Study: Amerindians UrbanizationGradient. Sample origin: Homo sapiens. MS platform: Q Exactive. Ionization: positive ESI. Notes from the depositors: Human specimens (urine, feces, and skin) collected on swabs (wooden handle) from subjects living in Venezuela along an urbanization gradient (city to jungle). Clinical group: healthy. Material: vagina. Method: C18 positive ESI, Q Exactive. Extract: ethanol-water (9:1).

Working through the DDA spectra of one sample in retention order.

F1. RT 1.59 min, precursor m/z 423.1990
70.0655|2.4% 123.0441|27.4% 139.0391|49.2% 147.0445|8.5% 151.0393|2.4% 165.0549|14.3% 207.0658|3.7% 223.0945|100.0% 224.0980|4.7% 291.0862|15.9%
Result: The ion is C20H32NaO8+. Confidence 0.95.
Assigned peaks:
  123.0441 C7H7O2+
  139.0391 C7H7O3+
  147.0445 C9H7O2+
  165.0549 C9H9O3+
  223.0945 C10H16NaO4+

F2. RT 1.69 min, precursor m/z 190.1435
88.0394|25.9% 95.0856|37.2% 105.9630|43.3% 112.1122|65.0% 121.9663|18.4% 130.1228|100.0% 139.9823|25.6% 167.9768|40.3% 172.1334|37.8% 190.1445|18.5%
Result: C9H20NO3+; most likely C9H19NO3 as [M+H]+. No structure assigned. Class: Carboxylic acids and derivatives. Confidence 0.95.
Assigned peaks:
  88.0394 C3H6NO2+ (loss of C6H14O)
  95.0856 C7H11+ (loss of C2H9NO3)
  112.1122 C7H14N+ (loss of C2H6O3)
  130.1228 C7H16NO+ (loss of C2H4O2)
  172.1334 C9H18NO2+ (loss of H2O)
  190.1445 C9H20NO3+ (precursor)
Chance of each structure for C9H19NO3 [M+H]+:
  0.13 CCCCCC(O)C(N)CC(=O)O (in silico)
  0.87 other

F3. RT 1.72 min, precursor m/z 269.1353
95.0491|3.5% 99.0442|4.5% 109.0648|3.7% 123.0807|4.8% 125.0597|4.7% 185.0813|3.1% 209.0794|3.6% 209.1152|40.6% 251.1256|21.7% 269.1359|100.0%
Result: The ion is C12H22NaO5+. This ion alone may not settle the call. Confidence 0.92.
Assigned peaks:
  95.0491 C6H7O+ (loss of C6H15NaO4)
  99.0442 C5H7O2+ (loss of C7H15NaO3)
  109.0648 C7H9O+ (loss of C5H13NaO4)
  125.0597 C7H9O2+ (loss of C5H13NaO3)
  185.0813 C9H13O4+ (loss of C3H9NaO)
  209.0794 C9H14NaO4+ (loss of C3H8O)
  209.1152 C10H18NaO3+ (loss of C2H4O2)
  251.1256 C12H20NaO4+ (loss of H2O)
  269.1359 C12H22NaO5+ (precursor)

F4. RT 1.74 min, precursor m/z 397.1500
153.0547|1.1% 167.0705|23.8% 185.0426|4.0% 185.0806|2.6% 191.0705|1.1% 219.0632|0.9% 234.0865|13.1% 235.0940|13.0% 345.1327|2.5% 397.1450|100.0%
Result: C17H26NaO9+; most likely C17H26O9 as [M+Na]+. No structure assigned. Class: Organooxygen compounds. Confidence 0.95.
Assigned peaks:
  153.0547 C8H9O3+
  167.0705 C9H11O3+
  185.0426 C6H10NaO5+
  185.0806 C9H13O4+
  191.0705 C11H11O3+
  234.0865 C11H15NaO4+•
  235.0940 C11H16NaO4+ (loss of C6H10O5)
  397.1450 C17H26NaO9+ (precursor)
Chance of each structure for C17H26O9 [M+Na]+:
  0.23 Dihydrosyringin, COc1cc(CCCO)cc(OC)c1OC1OC(CO)C(O)C(O)C1O
  0.77 other

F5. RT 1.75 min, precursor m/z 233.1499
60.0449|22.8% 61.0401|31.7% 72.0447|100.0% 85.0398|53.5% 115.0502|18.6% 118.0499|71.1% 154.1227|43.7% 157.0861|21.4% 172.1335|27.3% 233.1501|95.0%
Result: The ion is C10H21N2O4+. Confidence 0.99.
Assigned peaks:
  60.0449 C2H6NO+ (loss of C8H15NO3)
  72.0447 C3H6NO+ (loss of C7H15NO3)
  85.0398 C3H5N2O+ (loss of C7H16O3)
  115.0502 C4H7N2O2+ (loss of C6H14O2)
  118.0499 C4H8NO3+ (loss of C6H13NO)
  154.1227 C9H16NO+ (loss of CH5NO3)
  157.0861 C8H13O3+ (loss of C2H8N2O)
  172.1335 C9H18NO2+ (loss of CH3NO2)
  233.1501 C10H21N2O4+ (precursor)

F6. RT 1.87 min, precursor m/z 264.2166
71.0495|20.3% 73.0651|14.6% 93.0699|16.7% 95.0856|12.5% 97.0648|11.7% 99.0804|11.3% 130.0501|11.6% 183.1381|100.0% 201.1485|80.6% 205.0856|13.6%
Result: Best ion formula, uncertain: C13H30NO4+. Confidence 0.81.
Assigned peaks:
  71.0495 C4H7O+ (loss of C9H23NO3)
  73.0651 C4H9O+ (loss of C9H21NO3)
  93.0699 C7H9+ (loss of C6H21NO4)
  95.0856 C7H11+ (loss of C6H19NO4)
  97.0648 C6H9O+ (loss of C7H21NO3)
  99.0804 C6H11O+ (loss of C7H19NO3)
  183.1381 C11H19O2+ (loss of C2H11NO2)
  201.1485 C11H21O3+ (loss of C2H9NO)

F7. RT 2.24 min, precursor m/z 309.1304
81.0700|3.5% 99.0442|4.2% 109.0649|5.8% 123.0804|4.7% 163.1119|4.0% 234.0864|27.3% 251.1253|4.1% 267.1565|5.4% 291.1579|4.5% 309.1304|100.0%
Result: C14H22NaO6+; most likely C14H22O6 as [M+Na]+. No structure assigned. Class: Benzene and substituted derivatives. Confidence 0.94.
Assigned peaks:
  81.0700 C6H9+
  99.0442 C5H7O2+
  109.0649 C7H9O+
  163.1119 C11H15O+ (loss of C3H7NaO5)
  234.0864 C11H15NaO4+•
  251.1253 C12H20NaO4+ (loss of C2H2O2)
  309.1304 C14H22NaO6+ (precursor)
Chance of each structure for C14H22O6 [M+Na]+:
  0.52 COc1cc(CCCO)cc(OC)c1OC(CO)CO
  0.48 other

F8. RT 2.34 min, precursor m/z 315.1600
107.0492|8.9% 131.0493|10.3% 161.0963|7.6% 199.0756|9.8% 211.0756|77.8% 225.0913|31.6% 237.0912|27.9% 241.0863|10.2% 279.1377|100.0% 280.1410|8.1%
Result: The ion is C19H23O4+. Confidence 1.00.
Assigned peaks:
  107.0492 C7H7O+
  131.0493 C9H7O+ (loss of C10H16O3)
  161.0963 C11H13O+ (loss of C8H10O3)
  199.0756 C13H11O2+ (loss of C6H12O2)
  211.0756 C14H11O2+ (loss of C5H12O2)
  225.0913 C15H13O2+ (loss of C4H10O2)
  237.0912 C16H13O2+ (loss of C3H10O2)
  241.0863 C15H13O3+ (loss of C4H10O)
  279.1377 C19H19O2+ (loss of 2 H2O)

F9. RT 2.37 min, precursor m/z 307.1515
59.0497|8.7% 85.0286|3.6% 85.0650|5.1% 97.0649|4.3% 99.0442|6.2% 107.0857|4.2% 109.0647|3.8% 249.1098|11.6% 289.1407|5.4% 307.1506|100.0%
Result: C15H24NaO5+; most likely C15H24O5 as [M+Na]+. No structure assigned. Confidence 0.97.
Assigned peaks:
  59.0497 C3H7O+
  85.0286 C4H5O2+
  85.0650 C5H9O+
  97.0649 C6H9O+
  99.0442 C5H7O2+
  107.0857 C8H11+
  109.0647 C7H9O+ (loss of C8H15NaO4)
  249.1098 C12H18NaO4+ (loss of C3H6O)
  289.1407 C15H22NaO4+ (loss of H2O)
  307.1506 C15H24NaO5+ (precursor)

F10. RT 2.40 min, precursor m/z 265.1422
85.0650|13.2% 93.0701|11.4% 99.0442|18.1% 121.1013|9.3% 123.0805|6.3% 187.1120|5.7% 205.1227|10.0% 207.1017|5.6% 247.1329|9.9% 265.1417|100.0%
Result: The ion is C13H22NaO4+. This ion alone may not settle the call. Confidence 0.91.
Assigned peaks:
  85.0650 C5H9O+ (loss of C8H13NaO3)
  93.0701 C7H9+ (loss of C6H13NaO4)
  99.0442 C5H7O2+ (loss of C8H15NaO2)
  187.1120 C13H15O+ (loss of H7NaO3)
  205.1227 C13H17O2+ (loss of H5NaO2)
  265.1417 C13H22NaO4+ (precursor)

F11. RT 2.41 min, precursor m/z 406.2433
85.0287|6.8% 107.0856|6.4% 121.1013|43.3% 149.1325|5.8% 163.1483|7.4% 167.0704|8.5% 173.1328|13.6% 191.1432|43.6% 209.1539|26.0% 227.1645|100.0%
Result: C19H36NO8+; most likely C19H32O8 as [M+NH4]+. No structure assigned. Confidence 0.98.
Assigned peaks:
  85.0287 C4H5O2+
  107.0856 C8H11+
  149.1325 C11H17+
  163.1483 C12H19+
  167.0704 C9H11O3+
  173.1328 C13H17+
  191.1432 C13H19O+
  209.1539 C13H21O2+ (loss of C6H15NO6)
  227.1645 C13H23O3+ (loss of C6H13NO5)

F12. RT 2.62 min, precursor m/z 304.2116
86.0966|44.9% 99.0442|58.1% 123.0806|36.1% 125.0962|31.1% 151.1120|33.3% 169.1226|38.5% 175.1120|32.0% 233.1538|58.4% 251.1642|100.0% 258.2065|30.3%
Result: C15H30NO5+; most likely C15H29NO5 as [M+H]+. No structure assigned. Confidence 0.73.
Assigned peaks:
  86.0966 C5H12N+
  99.0442 C5H7O2+
  151.1120 C10H15O+ (loss of C5H15NO4)
  169.1226 C10H17O2+ (loss of C5H13NO3)
  175.1120 C12H15O+ (loss of C3H15NO4)
  233.1538 C15H21O2+ (loss of H9NO3)
  251.1642 C15H23O3+ (loss of 2 H2O + NH3)
  258.2065 C14H28NO3+ (loss of CH2O2)

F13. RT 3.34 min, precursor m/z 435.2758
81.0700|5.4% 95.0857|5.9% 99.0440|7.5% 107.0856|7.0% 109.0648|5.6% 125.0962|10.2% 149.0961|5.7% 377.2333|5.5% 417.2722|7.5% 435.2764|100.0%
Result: The ion is C25H39O6+. Confidence 0.99.
Assigned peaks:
  81.0700 C6H9+
  95.0857 C7H11+
  99.0440 C5H7O2+
  107.0856 C8H11+
  109.0648 C7H9O+
  149.0961 C10H13O+
  377.2333 C22H33O5+ (loss of C3H6O)
  435.2764 C25H39O6+ (precursor)

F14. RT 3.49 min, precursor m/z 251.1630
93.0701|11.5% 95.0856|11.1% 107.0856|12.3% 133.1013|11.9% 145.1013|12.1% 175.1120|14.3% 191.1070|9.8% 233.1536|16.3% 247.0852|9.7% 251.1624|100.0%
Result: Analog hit: Dihydroartemisinin | CC1CCC2C(C)C(O)OC3OC4(C)CCC1C32OO4 | [M+H-2H2O]+ | delta +2.0157 | +H2. Ion formula C15H23O3+. The scaffold is a hypothesis.
Assigned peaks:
  93.0701 C7H9+ (loss of C8H14O3)
  95.0856 C7H11+ (loss of C8H12O3)
  107.0856 C8H11+ (loss of C7H12O3)
  145.1013 C11H13+ (loss of C4H10O3)
  175.1120 C12H15O+ (loss of C3H8O2)
  191.1070 C12H15O2+ (loss of C3H8O)
  233.1536 C15H21O2+ (loss of H2O)
  251.1624 C15H23O3+ (precursor)

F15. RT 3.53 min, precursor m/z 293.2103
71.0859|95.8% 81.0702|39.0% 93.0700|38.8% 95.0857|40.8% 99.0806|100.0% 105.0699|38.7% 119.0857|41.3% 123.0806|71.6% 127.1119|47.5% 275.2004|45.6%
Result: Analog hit: 8-hydroxy-8-(3-octyloxiran-2-yl)octanoic acid | CCCCCCCCC1OC1C(O)CCCCCCC(=O)O | [M+H-2H2O]+ | delta +13.9793 | +O -H2. Ion formula C18H29O3+. The formula is firmer than the structure.
Assigned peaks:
  71.0859 C5H11+
  81.0702 C6H9+
  93.0700 C7H9+
  95.0857 C7H11+ (loss of C11H18O3)
  99.0806 C6H11O+ (loss of C12H18O2)
  105.0699 C8H9+ (loss of C10H20O3)
  119.0857 C9H11+ (loss of C9H18O3)
  275.2004 C18H27O2+ (loss of H2O)

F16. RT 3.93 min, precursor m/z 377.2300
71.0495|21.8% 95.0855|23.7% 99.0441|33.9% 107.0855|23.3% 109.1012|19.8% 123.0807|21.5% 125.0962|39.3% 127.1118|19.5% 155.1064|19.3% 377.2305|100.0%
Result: The ion is C22H33O5+. Confidence 0.93.
Assigned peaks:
  71.0495 C4H7O+
  95.0855 C7H11+
  99.0441 C5H7O2+
  107.0855 C8H11+
  109.1012 C8H13+
  127.1118 C8H15O+
  155.1064 C9H15O2+
  377.2305 C22H33O5+ (precursor)

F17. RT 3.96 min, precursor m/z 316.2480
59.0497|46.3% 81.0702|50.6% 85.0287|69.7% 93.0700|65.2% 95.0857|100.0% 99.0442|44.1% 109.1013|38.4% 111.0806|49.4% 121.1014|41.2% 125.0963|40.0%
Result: C17H34NO4+; most likely C17H30O4 as [M+NH4]+. No structure assigned. Confidence 0.91.
Assigned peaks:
  59.0497 C3H7O+
  81.0702 C6H9+
  85.0287 C4H5O2+
  93.0700 C7H9+
  95.0857 C7H11+
  99.0442 C5H7O2+
  109.1013 C8H13+
  111.0806 C7H11O+

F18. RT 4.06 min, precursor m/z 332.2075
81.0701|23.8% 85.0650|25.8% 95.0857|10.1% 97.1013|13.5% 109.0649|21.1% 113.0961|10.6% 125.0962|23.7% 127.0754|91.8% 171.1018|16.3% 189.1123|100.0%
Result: C16H30NO6+; most likely C16H26O6 as [M+NH4]+. No structure assigned. Confidence 0.93.
Assigned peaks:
  81.0701 C6H9+
  85.0650 C5H9O+
  95.0857 C7H11+
  97.1013 C7H13+
  109.0649 C7H9O+
  113.0961 C7H13O+
  127.0754 C7H11O2+
  171.1018 C9H15O3+ (loss of C7H15NO3)
  189.1123 C9H17O4+ (loss of C7H13NO2)

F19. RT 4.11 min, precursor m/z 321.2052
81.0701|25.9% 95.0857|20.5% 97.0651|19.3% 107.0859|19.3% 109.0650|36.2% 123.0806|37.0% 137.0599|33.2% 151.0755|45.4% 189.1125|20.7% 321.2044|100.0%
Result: C19H29O4+; most likely C19H28O4 as [M+H]+. No structure assigned. Confidence 0.80.
Assigned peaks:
  81.0701 C6H9+
  95.0857 C7H11+
  97.0651 C6H9O+
  107.0859 C8H11+
  109.0650 C7H9O+
  137.0599 C8H9O2+ (loss of C11H20O2)
  151.0755 C9H11O2+ (loss of C10H18O2)
  189.1125 C9H17O4+ (loss of C10H12)
  321.2044 C19H29O4+ (precursor)

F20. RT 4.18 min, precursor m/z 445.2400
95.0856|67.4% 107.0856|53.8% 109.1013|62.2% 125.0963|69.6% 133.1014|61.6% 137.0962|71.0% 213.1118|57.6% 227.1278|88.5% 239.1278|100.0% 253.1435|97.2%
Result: The ion is C22H37O9+. Confidence 0.90.
Assigned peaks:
  95.0856 C7H11+
  107.0856 C8H11+
  109.1013 C8H13+
  137.0962 C9H13O+
  213.1118 C11H17O4+
  227.1278 C12H19O4+
  239.1278 C13H19O4+
  253.1435 C14H21O4+ (loss of C8H16O5)

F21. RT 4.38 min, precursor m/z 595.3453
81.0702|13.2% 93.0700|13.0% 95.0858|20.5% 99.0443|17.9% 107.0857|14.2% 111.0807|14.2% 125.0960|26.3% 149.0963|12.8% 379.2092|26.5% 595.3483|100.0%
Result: The ion is C30H52NaO10+. This ion alone may not settle the call. Confidence 0.94.
Assigned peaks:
  81.0702 C6H9+
  93.0700 C7H9+
  95.0858 C7H11+
  99.0443 C5H7O2+
  107.0857 C8H11+
  111.0807 C7H11O+
  149.0963 C10H13O+
  379.2092 C19H32NaO6+
  595.3483 C30H52NaO10+ (precursor)

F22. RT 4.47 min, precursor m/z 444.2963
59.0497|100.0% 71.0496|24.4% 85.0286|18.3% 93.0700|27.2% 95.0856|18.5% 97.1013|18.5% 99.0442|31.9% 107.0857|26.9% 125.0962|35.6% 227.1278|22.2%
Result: C23H42NO7+; most likely C23H38O7 as [M+NH4]+. No structure assigned. Confidence 0.95.
Assigned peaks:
  59.0497 C3H7O+
  71.0496 C4H7O+
  85.0286 C4H5O2+
  93.0700 C7H9+
  95.0856 C7H11+
  97.1013 C7H13+
  99.0442 C5H7O2+
  107.0857 C8H11+
  227.1278 C12H19O4+

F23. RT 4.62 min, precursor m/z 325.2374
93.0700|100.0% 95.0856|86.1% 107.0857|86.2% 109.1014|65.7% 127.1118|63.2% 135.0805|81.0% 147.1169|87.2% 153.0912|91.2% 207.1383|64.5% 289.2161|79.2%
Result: C19H33O4+; most likely C19H32O4 as [M+H]+. No structure assigned. Confidence 0.87.
Assigned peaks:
  93.0700 C7H9+
  95.0856 C7H11+
  107.0857 C8H11+
  109.1014 C8H13+
  127.1118 C8H15O+ (loss of C11H18O3)
  147.1169 C11H15+ (loss of C8H18O4)
  153.0912 C9H13O2+ (loss of C10H20O2)
  207.1383 C13H19O2+ (loss of C6H14O2)
  289.2161 C19H29O2+ (loss of 2 H2O)

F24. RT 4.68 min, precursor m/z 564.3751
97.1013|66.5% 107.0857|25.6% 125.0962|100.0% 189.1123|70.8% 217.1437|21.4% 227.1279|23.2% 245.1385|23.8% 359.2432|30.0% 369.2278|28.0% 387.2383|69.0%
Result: C28H54NO10+; most likely C28H50O10 as [M+NH4]+. No structure assigned. Confidence 0.95.
Assigned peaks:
  97.1013 C7H13+
  107.0857 C8H11+
  189.1123 C9H17O4+
  217.1437 C11H21O4+
  227.1279 C12H19O4+
  245.1385 C12H21O5+
  359.2432 C19H35O6+
  387.2383 C20H35O7+ (loss of C8H19NO3)

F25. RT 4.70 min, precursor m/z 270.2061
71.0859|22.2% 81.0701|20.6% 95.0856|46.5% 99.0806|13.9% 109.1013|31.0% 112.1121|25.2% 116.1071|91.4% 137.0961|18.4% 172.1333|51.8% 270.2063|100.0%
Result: C15H28NO3+; most likely C15H27NO3 as [M+H]+. No structure assigned. Confidence 0.94.
Assigned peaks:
  71.0859 C5H11+ (loss of C10H17NO3)
  81.0701 C6H9+ (loss of C9H19NO3)
  95.0856 C7H11+ (loss of C8H17NO3)
  99.0806 C6H11O+ (loss of C9H17NO2)
  109.1013 C8H13+ (loss of C7H15NO3)
  112.1121 C7H14N+ (loss of C8H14O3)
  116.1071 C6H14NO+ (loss of C9H14O2)
  137.0961 C9H13O+ (loss of C6H15NO2)
  172.1333 C9H18NO2+ (loss of C6H10O)
  270.2063 C15H28NO3+ (precursor)

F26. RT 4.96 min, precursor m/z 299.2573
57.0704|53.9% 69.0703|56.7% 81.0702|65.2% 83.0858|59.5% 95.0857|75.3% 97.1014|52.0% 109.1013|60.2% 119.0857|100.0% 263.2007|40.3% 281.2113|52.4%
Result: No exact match. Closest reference: FA 18:1 ([M+H]+ 283.2632), shifted by +15.9949 (+O). Ion C18H35O3+, neutral C18H34O3. Most simply an extra oxygen (hydroxylated or oxidized form), position undetermined. The formula is firmer than the structure.
Assigned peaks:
  57.0704 C4H9+
  69.0703 C5H9+
  81.0702 C6H9+
  83.0858 C6H11+
  95.0857 C7H11+
  97.1014 C7H13+
  109.1013 C8H13+ (loss of C10H22O3)
  119.0857 C9H11+ (loss of C9H24O3)

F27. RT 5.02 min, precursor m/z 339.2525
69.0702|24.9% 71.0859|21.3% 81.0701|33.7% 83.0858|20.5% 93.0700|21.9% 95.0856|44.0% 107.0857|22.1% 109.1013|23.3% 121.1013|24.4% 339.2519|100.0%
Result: C20H35O4+; most likely C20H34O4 as [M+H]+. No structure assigned. Confidence 0.84.
Assigned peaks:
  69.0702 C5H9+
  71.0859 C5H11+
  81.0701 C6H9+
  83.0858 C6H11+
  93.0700 C7H9+
  95.0856 C7H11+
  107.0857 C8H11+
  109.1013 C8H13+
  339.2519 C20H35O4+ (precursor)

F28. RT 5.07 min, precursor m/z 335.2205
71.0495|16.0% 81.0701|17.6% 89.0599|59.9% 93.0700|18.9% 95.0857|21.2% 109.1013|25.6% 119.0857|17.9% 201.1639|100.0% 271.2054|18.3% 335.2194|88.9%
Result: No confident match or formula.

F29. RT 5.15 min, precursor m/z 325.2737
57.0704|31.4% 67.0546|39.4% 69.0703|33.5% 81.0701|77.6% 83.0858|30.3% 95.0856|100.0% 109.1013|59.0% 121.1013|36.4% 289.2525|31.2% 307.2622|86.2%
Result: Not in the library, but it fragments like FA 20:3;O2 offset by -13.9793 = +H2 -O. Ion C20H37O3+, neutral C20H36O3. Reads as a carbonyl reduced to CH2. The scaffold is a hypothesis.
Assigned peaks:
  57.0704 C4H9+
  67.0546 C5H7+
  69.0703 C5H9+
  81.0701 C6H9+
  83.0858 C6H11+
  95.0856 C7H11+
  109.1013 C8H13+
  289.2525 C20H33O+ (loss of 2 H2O)

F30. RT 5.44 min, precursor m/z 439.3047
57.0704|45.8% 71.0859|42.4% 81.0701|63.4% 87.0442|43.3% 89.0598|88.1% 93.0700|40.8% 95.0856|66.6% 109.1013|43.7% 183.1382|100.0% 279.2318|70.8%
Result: Formula only (level 4): ion C25H43O6+; adduct uncertain.
Assigned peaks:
  57.0704 C4H9+
  71.0859 C5H11+
  81.0701 C6H9+
  87.0442 C4H7O2+
  93.0700 C7H9+
  95.0856 C7H11+
  109.1013 C8H13+
  183.1382 C11H19O2+
  279.2318 C18H31O2+ (loss of C7H12O4)

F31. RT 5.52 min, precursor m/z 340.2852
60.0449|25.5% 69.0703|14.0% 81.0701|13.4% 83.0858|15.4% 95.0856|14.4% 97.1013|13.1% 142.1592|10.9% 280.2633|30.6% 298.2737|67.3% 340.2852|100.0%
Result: C20H38NO3+; most likely C20H37NO3 as [M+H]+. No structure assigned. Class: Fatty Acyls. Confidence 0.80.
Assigned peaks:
  60.0449 C2H6NO+
  69.0703 C5H9+
  81.0701 C6H9+
  83.0858 C6H11+
  95.0856 C7H11+
  97.1013 C7H13+
  142.1592 C9H20N+ (loss of C11H18O3)
  280.2633 C18H34NO+ (loss of C2H4O2)
  298.2737 C18H36NO2+ (loss of C2H2O)
  340.2852 C20H38NO3+ (precursor)

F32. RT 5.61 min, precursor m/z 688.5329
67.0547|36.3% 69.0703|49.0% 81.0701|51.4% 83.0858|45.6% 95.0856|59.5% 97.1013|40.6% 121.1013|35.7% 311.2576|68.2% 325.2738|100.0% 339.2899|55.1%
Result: The ion is C38H75NO7P+. Class: Glycerophospholipids. Confidence 1.00.
Assigned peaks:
  67.0547 C5H7+
  69.0703 C5H9+
  81.0701 C6H9+
  83.0858 C6H11+
  95.0856 C7H11+
  97.1013 C7H13+
  311.2576 C19H35O3+
  325.2738 C20H37O3+
  339.2899 C21H39O3+

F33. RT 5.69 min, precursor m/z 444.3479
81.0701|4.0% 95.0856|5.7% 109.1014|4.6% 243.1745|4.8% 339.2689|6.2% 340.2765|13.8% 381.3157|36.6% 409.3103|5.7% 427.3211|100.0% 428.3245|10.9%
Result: Best ion formula, uncertain: C28H46NO3+. This ion alone may not settle the call. Confidence 0.80.
Assigned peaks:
  81.0701 C6H9+
  95.0856 C7H11+
  109.1014 C8H13+
  243.1745 C17H23O+
  339.2689 C24H35O+ (loss of C4H11NO2)
  340.2765 C24H36O+•
  381.3157 C27H41O+ (loss of CH5NO2)
  409.3103 C28H41O2+ (loss of H2O + NH3)
  427.3211 C28H43O3+ (loss of NH3)

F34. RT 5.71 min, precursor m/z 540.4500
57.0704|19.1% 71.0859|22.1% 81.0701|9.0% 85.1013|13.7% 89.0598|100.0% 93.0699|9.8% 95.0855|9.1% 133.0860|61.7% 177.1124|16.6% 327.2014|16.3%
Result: C28H62NO8+; most likely C28H58O8 as [M+NH4]+. No structure assigned. Class: Organooxygen compounds. Confidence 0.94.
Assigned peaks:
  57.0704 C4H9+
  71.0859 C5H11+
  81.0701 C6H9+
  85.1013 C6H13+
  93.0699 C7H9+
  95.0855 C7H11+
  327.2014 C14H31O8+
Chance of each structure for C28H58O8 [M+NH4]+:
  0.53 CCCCCCCCCCCCCCOCCOCCOCCOCCOCCOCCOCCO
  0.47 other

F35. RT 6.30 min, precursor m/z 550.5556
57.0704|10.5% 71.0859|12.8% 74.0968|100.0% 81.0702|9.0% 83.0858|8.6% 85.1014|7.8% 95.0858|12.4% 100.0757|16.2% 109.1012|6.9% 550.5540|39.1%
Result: The ion is C36H72NO2+. Confidence 0.96.
Assigned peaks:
  57.0704 C4H9+
  71.0859 C5H11+
  74.0968 C4H12N+
  81.0702 C6H9+
  83.0858 C6H11+
  85.1014 C6H13+
  95.0858 C7H11+
  100.0757 C5H10NO+
  109.1012 C8H13+
  550.5540 C36H72NO2+ (precursor)

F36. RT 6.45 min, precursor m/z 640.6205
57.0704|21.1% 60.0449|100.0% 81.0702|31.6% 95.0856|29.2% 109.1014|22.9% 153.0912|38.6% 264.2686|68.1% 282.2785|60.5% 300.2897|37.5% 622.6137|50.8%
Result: Best ion formula, uncertain: C40H82NO4+. This ion alone may not settle the call. Confidence 0.80.
Assigned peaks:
  57.0704 C4H9+
  60.0449 C2H6NO+
  81.0702 C6H9+
  95.0856 C7H11+
  109.1014 C8H13+
  153.0912 C9H13O2+
  264.2686 C18H34N+
  282.2785 C18H36NO+
  300.2897 C18H38NO2+
  622.6137 C40H80NO3+ (loss of H2O)

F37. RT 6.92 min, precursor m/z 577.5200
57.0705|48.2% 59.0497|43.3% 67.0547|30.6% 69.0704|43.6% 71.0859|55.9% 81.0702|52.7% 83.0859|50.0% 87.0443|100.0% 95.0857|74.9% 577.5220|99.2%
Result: The ion is C37H69O4+. Class: Glycerolipids. Confidence 1.00.
Assigned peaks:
  57.0705 C4H9+
  59.0497 C3H7O+
  67.0547 C5H7+
  69.0704 C5H9+
  71.0859 C5H11+
  81.0702 C6H9+
  83.0859 C6H11+
  87.0443 C4H7O2+
  95.0857 C7H11+
  577.5220 C37H69O4+ (precursor)

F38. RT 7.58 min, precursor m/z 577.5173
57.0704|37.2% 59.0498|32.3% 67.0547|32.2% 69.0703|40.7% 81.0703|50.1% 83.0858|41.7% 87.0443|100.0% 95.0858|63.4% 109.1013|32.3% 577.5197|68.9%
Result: The ion is C37H69O4+. Class: Glycerolipids. Confidence 1.00.
Assigned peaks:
  57.0704 C4H9+
  59.0498 C3H7O+
  67.0547 C5H7+
  69.0703 C5H9+
  81.0703 C6H9+
  83.0858 C6H11+
  87.0443 C4H7O2+
  95.0858 C7H11+
  109.1013 C8H13+
  577.5197 C37H69O4+ (precursor)

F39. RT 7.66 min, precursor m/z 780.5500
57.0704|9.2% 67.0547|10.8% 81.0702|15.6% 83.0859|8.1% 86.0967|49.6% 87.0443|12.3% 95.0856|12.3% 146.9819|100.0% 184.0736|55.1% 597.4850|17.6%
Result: C42H80NNaO8P+; most likely C42H80NO8P as [M+Na]+. No structure assigned. Class: Glycerophospholipids. Confidence 0.94.
Assigned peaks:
  57.0704 C4H9+
  67.0547 C5H7+
  81.0702 C6H9+
  83.0859 C6H11+
  86.0967 C5H12N+
  87.0443 C4H7O2+
  95.0856 C7H11+
  146.9819 C2H5NaO4P+

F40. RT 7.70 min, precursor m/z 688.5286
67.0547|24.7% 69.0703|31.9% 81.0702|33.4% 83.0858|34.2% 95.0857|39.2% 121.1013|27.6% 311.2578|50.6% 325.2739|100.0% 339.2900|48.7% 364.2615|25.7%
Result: The ion is C38H75NO7P+. Class: Glycerophospholipids. Confidence 1.00.
Assigned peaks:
  67.0547 C5H7+
  69.0703 C5H9+
  81.0702 C6H9+
  83.0858 C6H11+
  95.0857 C7H11+
  311.2578 C19H35O3+
  325.2739 C20H37O3+
  339.2900 C21H39O3+
  364.2615 C18H39NO4P+
